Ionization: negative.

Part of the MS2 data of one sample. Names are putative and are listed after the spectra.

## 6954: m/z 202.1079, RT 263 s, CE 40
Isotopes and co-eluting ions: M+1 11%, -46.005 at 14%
80.964(3.2%)|88.039(3.3%) "C3H6NO2- (loss of C6H10O2)"|102.056(2.0%) "C4H8NO2- (loss of C5H8O2)"|114.092(3.9%) "C6H12NO- (loss of C3H4O3)"|130.086(28.0%) "C6H12NO2- (loss of C3H4O2)"|132.990(2.3%)|
158.091(2.7%)|158.117(17.3%) "C8H16NO2- (loss of CO2)"|202.108(100.0%) "precursor"
## 6959: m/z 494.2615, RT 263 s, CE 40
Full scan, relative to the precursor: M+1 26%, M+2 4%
116.070(50.6%) "C5H10NO2-"|124.039(6.2%) "C6H6NO2-"|127.050(7.3%) "C5H7N2O2-"|166.061(9.5%) "C7H8N3O2-"|167.045(7.3%) "C7H7N2O3-"|184.072(14.5%) "C7H10N3O3-"|
185.165(10.2%) "C10H21N2O-"|282.218(16.2%)|326.208(12.0%)|494.261(100.0%) "precursor"
## 6960: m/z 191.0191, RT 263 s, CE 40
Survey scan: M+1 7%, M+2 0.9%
57.033(6.0%) "C3H5O- (loss of C3H2O6)"|85.028(25.2%) "C4H5O2- (loss of C2H2O5)"|87.008(42.1%) "C3H3O3- (loss of C3H4O4)"|111.008(100.0%) "C5H3O3- (loss of CH4O4)"|129.018(6.1%) "C5H5O4- (loss of CH2O3)"|191.019(22.8%) "precursor"
## 6963: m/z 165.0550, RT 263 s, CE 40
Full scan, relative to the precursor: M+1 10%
72.992(23.0%) "C2HO3- (loss of C7H8)"|103.054(4.9%) "C8H7- (loss of CH2O3)"|119.049(27.7%) "C8H7O- (loss of CH2O2)"|121.028(3.8%)|147.044(100.0%) "C9H7O2- (loss of H2O)"|148.048(6.2%)|
165.054(48.0%) "precursor"
## 6964: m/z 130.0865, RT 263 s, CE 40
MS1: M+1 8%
84.081(1.0%) "C5H10N- (loss of CH2O2)"|86.060(1.2%) "C4H8NO- (loss of C2H4O)"|88.039(4.8%) "C3H6NO2- (loss of C3H6)"|112.039(0.5%)|130.086(100.0%) "precursor"
## 6965: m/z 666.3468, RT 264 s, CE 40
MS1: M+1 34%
96.008(32.4%) "C4H2NO2-"|113.034(32.3%) "C4H5N2O2-"|113.071(26.5%) "C5H9N2O-"|130.086(17.4%) "C6H12NO2-"|166.086(19.4%) "C9H12NO2-"|183.150(32.3%) "C10H19N2O-"|
209.129(19.0%) "C11H17N2O2-"|227.139(75.9%) "C11H19N2O3-"|438.203(24.7%) "C17H32N3O10-"|666.344(100.0%) "precursor"
## 6972: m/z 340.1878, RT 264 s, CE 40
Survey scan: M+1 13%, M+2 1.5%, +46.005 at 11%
116.070(18.4%) "C5H10NO2-"|127.050(6.5%) "C5H7N2O2-"|130.086(61.0%) "C6H12NO2-"|166.086(5.8%) "C9H12NO2- (loss of C7H14N2O3)"|185.164(4.8%) "C10H21N2O- (loss of C6H5NO4)"|197.129(7.1%) "C10H17N2O2- (loss of C6H9NO3)"|
209.092(18.2%) "C10H13N2O3- (loss of C6H13NO2)"|223.107(6.6%) "C11H15N2O3- (loss of C5H11NO2)"|296.198(9.8%)|340.186(100.0%) "precursor"
## 6975: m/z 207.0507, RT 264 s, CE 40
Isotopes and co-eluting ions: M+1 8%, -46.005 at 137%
59.013(21.3%) "C2H3O2- (loss of C5H8O5)"|73.028(64.2%) "C3H5O2- (loss of C4H6O5)"|79.956(12.3%)|80.964(83.1%)|133.049(5.6%) "C5H9O4- (loss of C2H2O3)"|143.050(5.8%)|
148.052(20.2%)|161.044(100.0%) "C6H9O5- (loss of CH2O2)"|162.982(9.5%)|165.073(8.1%)
## 6976: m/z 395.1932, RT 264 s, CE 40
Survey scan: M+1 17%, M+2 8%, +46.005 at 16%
114.055(5.5%) "C5H8NO2-"|124.039(10.6%) "C6H6NO2-"|127.050(9.7%) "C5H7N2O2-"|130.086(9.7%) "C6H12NO2-"|167.045(8.4%) "C7H7N2O3-"|183.149(8.0%) "C10H19N2O-"|
197.129(8.5%) "C10H17N2O2- (loss of C8H10N2O4)"|227.139(29.2%) "C11H19N2O3- (loss of C7H8N2O3)"|264.097(6.5%) "C12H14N3O4- (loss of C6H13NO2)"|395.193(100.0%) "precursor"
## 6977: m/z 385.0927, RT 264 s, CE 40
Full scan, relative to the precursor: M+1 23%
123.044(45.4%) "C7H7O2-"|158.035(72.1%)|159.044(100.0%) "C10H7O2-"|173.060(60.4%) "C11H9O2-"|266.056(42.5%)|267.063(55.7%) "C16H11O4- (loss of C4H6O4)"|
281.081(47.3%) "C17H13O4- (loss of C3H4O4)"|282.088(45.2%)|297.111(39.5%) "C18H17O4- (loss of C2O4)"|341.102(33.7%) "C19H17O6- (loss of CO2)"
## 6996: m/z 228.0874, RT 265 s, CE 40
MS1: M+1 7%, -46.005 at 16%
82.029(39.9%) "C4H4NO- (loss of C6H10O4)"|98.024(29.3%) "C4H4NO2- (loss of C6H10O3)"|100.932(16.1%)|109.016(17.3%)|126.018(20.5%) "C5H4NO3- (loss of C5H10O2)"|130.086(100.0%) "C6H12NO2- (loss of C4H2O3)"|
140.107(66.3%) "C8H14NO- (loss of C2O4)"|184.117(14.3%)|209.948(26.0%)|210.078(17.5%)
## 7005: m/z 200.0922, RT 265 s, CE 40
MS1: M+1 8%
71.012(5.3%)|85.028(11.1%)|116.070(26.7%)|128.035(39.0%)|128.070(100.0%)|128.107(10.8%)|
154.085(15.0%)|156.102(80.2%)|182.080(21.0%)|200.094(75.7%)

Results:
6954 (202.1079): The ion is C9H16NO4-. Likely class: Carboxylic acids and derivatives. Confidence 1.00.
6959 (494.2615): C23H36N5O7-; most likely C23H37N5O7 as [M-H]-. No structure assigned. Likely class: Polypeptides.
6960 (191.0191): Citric acid, C6H8O7, [M-H]-, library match (level 2). SMILES O=C(O)CC(O)(CC(=O)O)C(=O)O
6963 (165.0550): 3-phenyllactic acid, C9H10O3, [M-H]-, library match (level 2). SMILES O=C(O)C(O)Cc1ccccc1 Ambiguous: Tropic acid (O=C(O)C(CO)c1ccccc1) fits too.
6964 (130.0865): The ion is C6H12NO2-. Likely class: Carboxylic acids and derivatives. Confidence 1.00.
6965 (666.3468): The ion is C30H48N7O10-. Confidence 0.99.
6972 (340.1878): The ion is C16H26N3O5-. Confidence 0.99.
6975 (207.0507): The ion is C7H11O7-.
6976 (395.1932): C18H27N4O6-; most likely C18H28N4O6 as [M-H]-. No structure assigned. Confidence 1.00.
Candidates for C18H28N4O6 [M-H]-, with the chance of each: 9% CCC(C)C(NC(=O)C1CCCN1C(=O)CNC(=O)C1CCC(=O)N1)C(=O)O (in silico); 7% CC(C)CC(NC(=O)C1CCCN1C(=O)CNC(=O)C1CCC(=O)N1)C(=O)O (in silico); 84% none of these
6977 (385.0927): C20H17O8-; most likely C20H18O8 as [M-H]-. No structure assigned.
Candidates for C20H18O8 [M-H]-, with the chance of each: 21% COc1cc(C=C(C(=O)O)C(=Cc2ccc(O)c(OC)c2)C(=O)O)ccc1O; 6% COc1cc(C=C(C(=O)O)c2c(C=CC(=O)O)ccc(OC)c2O)ccc1O; 4% Dehydrodiferulic dilactone, COc1cc(C2OC(=O)C3C(c4ccc(O)c(OC)c4)OC(=O)C23)ccc1O; 3% COc1cc(C2c3cc(O)c(OC)cc3C=C(C(=O)O)C2C(=O)O)ccc1O; 66% none of these
6996 (228.0874): The ion is C10H14NO5-. Likely class: Carboxylic acids and derivatives.
7005 (200.0922): Unassigned.
